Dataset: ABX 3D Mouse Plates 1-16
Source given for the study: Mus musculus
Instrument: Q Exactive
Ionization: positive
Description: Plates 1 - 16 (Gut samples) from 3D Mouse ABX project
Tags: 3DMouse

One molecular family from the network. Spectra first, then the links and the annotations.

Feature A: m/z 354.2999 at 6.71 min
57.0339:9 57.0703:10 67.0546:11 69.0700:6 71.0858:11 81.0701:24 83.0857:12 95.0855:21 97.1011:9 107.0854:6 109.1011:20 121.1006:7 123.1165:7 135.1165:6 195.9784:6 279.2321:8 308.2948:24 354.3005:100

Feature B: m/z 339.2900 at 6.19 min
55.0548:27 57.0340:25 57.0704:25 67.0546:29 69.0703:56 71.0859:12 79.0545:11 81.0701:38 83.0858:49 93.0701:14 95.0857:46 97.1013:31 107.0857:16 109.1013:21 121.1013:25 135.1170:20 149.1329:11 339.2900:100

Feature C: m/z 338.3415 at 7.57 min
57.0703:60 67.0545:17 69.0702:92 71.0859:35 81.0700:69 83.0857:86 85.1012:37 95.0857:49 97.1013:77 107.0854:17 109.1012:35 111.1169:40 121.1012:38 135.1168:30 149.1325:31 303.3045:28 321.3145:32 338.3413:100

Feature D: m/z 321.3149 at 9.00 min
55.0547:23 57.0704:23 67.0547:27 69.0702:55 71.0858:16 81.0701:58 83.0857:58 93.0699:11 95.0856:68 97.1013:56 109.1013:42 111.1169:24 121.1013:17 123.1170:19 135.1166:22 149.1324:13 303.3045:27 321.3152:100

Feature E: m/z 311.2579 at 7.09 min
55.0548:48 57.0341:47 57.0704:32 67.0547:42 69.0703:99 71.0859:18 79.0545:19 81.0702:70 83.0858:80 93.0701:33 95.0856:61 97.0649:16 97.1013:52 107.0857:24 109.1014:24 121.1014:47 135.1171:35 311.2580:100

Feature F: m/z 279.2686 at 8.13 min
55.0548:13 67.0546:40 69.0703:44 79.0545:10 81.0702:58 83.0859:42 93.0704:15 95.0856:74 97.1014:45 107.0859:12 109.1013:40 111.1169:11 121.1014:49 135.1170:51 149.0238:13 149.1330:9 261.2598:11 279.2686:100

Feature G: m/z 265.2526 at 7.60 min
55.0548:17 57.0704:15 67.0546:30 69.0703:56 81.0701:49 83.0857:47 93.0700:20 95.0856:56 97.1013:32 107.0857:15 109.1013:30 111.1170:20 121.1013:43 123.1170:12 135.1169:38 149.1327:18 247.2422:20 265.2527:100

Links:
E to B: +28.0321, +C2H4
G to B: +74.0374, +C3H6O2
F to B: +60.0214, +C2H4O2
B to A: +15.0099, +HN
G to D: +56.0623, +C4H8
D to C: +17.0265, +H3N

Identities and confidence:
B: Ion C21H39O3+, likely [M+H-H2O]+ of C21H40O4; structure open. Likely class: Glycerolipids.
E: Ion formula C19H35O3+; adduct and structure open. (p = 1.00)
G: Ion formula C18H33O+; adduct and structure open.
F: Ion formula C19H35O+; adduct and structure open.
A: Ion formula C21H40NO3+; adduct and structure open.
D: Ion formula C22H41O+; adduct and structure open.
C: [M+H]+ of FA 22:1 amide, C22H43NO; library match, given at the level the spectrum supports. Belongs to fatty acid amide.
